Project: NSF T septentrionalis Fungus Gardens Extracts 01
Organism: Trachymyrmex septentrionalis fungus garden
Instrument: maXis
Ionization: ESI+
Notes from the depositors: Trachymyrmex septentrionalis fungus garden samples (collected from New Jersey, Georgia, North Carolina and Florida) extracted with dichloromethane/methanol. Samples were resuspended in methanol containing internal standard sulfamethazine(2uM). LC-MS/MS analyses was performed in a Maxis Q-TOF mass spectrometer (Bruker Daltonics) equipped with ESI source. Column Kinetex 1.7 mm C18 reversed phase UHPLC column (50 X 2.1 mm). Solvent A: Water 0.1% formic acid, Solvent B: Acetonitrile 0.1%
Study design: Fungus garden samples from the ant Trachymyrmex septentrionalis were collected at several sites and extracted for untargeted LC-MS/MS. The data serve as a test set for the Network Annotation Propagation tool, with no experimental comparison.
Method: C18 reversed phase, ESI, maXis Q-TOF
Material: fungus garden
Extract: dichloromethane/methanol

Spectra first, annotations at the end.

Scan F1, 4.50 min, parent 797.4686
417.310 / 207
435.327 / 1269 (C30H43O2+)
436.327 / 223
453.336 / 2514 (C30H45O3+)
454.338 / 646
471.347 / 9999 (C30H47O4+)
472.350 / 3108
473.353 / 604
488.350 / 209
617.402 / 226
Scan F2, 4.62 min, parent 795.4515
417.308 / 1854
437.327 / 1531 (C26H45O5+)
438.300 / 1642
451.319 / 4226 (C30H43O3+)
453.302 / 1808
453.332 / 2020
454.307 / 1716 (C29H42O4+•)
469.334 / 6762 (C23H49O9+)
470.337 / 3645 (C30H46O4+•)
471.347 / 9999 (C30H47O4+)
472.351 / 3698
485.328 / 4731 (C30H45O5+)
487.345 / 7968
488.346 / 1467
Scan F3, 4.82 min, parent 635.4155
219.175 / 332
229.164 / 345
235.170 / 373
271.203 / 340
420.338 / 340
437.340 / 9999 (C30H45O2+ (C6H14O7 lost))
438.345 / 2817
439.343 / 764
455.351 / 8988 (C30H47O3+ (C6H12O6 lost))
456.355 / 2661
457.355 / 388
473.359 / 575
617.413 / 519
633.375 / 386
Scan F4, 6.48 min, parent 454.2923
179.142 / 1169 (C12H19O+)
187.148 / 1107 (C14H19+)
199.147 / 1426 (C15H19+)
201.165 / 2400
227.180 / 1461 (C17H23+)
239.234 / 1231
247.139 / 1178
269.192 / 1523
282.278 / 3330 (C18H36NO+ (C3H9O6P lost))
299.143 / 965
301.178 / 1276 (C12H30O6P+ (C9H15NO lost))
313.275 / 9999
314.276 / 3623
409.295 / 1621
Scan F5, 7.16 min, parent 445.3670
173.097 / 1759 (C12H13O+)
191.105 / 4943
199.149 / 1748 (C15H19+)
211.148 / 1533 (C16H19+)
237.164 / 2279 (C18H21+)
269.190 / 5502
273.185 / 2802 (C18H25O2+ (C11H24O lost))
287.199 / 9999 (C19H27O2+ (C10H22O lost))
288.206 / 1833
325.252 / 1748
329.246 / 1926 (C22H33O2+ (C7H16O lost))
409.348 / 4184 (C29H45O+ (2 H2O lost))
427.355 / 8476 (C29H47O2+ (H2O lost))
428.361 / 4580
Scan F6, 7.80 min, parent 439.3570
173.132 / 3379 (C13H17+)
187.148 / 6913 (C14H19+)
189.163 / 4392 (C14H21+)
201.165 / 5654
213.167 / 5815
215.180 / 9999 (C16H23+)
227.180 / 4455 (C17H23+)
241.198 / 5068
243.209 / 4419
255.211 / 7416 (C19H27+ (C11H20O2 lost))
259.170 / 3615 (C17H23O2+ (C13H24 lost))
269.226 / 5048 (C20H29+ (C10H18O2 lost))
393.350 / 8393 (C29H45+ (CH2O2 lost))
439.354 / 3415 (C30H47O2+ (precursor))
Scan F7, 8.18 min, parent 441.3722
173.131 / 1648
175.148 / 2888 (C13H19+)
187.148 / 3552 (C14H19+)
189.164 / 3069 (C14H21+)
191.179 / 2632 (C14H23+)
201.164 / 6010 (C15H21+)
203.182 / 3269
205.157 / 2191
215.178 / 4440
217.195 / 1809 (C16H25+)
219.176 / 1916
423.362 / 5825 (C30H47O+ (H2O lost))
424.365 / 2001
441.373 / 9999 (C30H49O2+ (precursor))
Scan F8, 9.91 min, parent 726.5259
221.224 / 775
232.178 / 344
276.262 / 383
313.277 / 731
336.146 / 685
535.477 / 1246
536.482 / 500
537.489 / 9999 (C34H65O4+ (C3H12NO6P lost))
538.489 / 2927
539.500 / 578 (C34H67O4+ (C3H10NO6P lost))
551.499 / 677
573.481 / 386
585.479 / 712
589.530 / 488 (C35H74O4P+ (C2H3NO6 lost))
Scan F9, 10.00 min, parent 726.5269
195.000 / 537
195.097 / 470
223.061 / 919
240.062 / 458 (C7H15NO6P+)
241.073 / 1066
276.266 / 679
313.269 / 1092
535.470 / 1089 (C34H63O4+ (C3H14NO6P lost))
536.475 / 485
537.487 / 9999 (C34H65O4+ (C3H12NO6P lost))
538.490 / 4780
539.497 / 520
550.483 / 573 (C34H64NO4+ (C3H13O6P lost))
551.492 / 814
Scan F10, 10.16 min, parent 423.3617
189.164 / 2773 (C14H21+)
191.178 / 3022 (C14H23+)
199.148 / 2334 (C15H19+)
203.180 / 3457 (C15H23+)
217.160 / 1820
217.195 / 2418 (C16H25+)
219.174 / 1821 (C15H23O+)
227.180 / 1846 (C17H23+ (C13H24O lost))
269.227 / 2152 (C20H29+ (C10H18O lost))
285.221 / 2130 (C20H29O+ (C10H18 lost))
297.258 / 1722 (C22H33+ (C8H14O lost))
405.351 / 9999 (C30H45+ (H2O lost))
406.354 / 3669
423.358 / 2258 (C30H47O+ (precursor))

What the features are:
F1 (797.4686): Likely formula C42H68O14 ([M+H]+, ion C42H69O14+).
F2 (795.4515): Composition C42H67O14+; not identified further.
F3 (635.4155): Composition C36H59O9+; not identified further. Confidence 0.99.
F4 (454.2923): Lipid: LPE 16:0 (C21H44NO7P, [M+H]+). The spectrum gives chain length, not branching or attachment site.
F5 (445.3670): Likely formula C29H48O3 ([M+H]+, ion C29H49O3+). Confidence 0.93.
F6 (439.3570): Composition C30H47O2+; not identified further.
F7 (441.3722): Composition C30H49O2+; not identified further.
F8 (726.5259): Level 3: PG 31:0 | C37H73O10P | [M+NH4]+.
F9 (726.5269): Level 3: PG 31:0 | C37H73O10P | [M+NH4]+.
F10 (423.3617): Composition C30H47O+; not identified further.
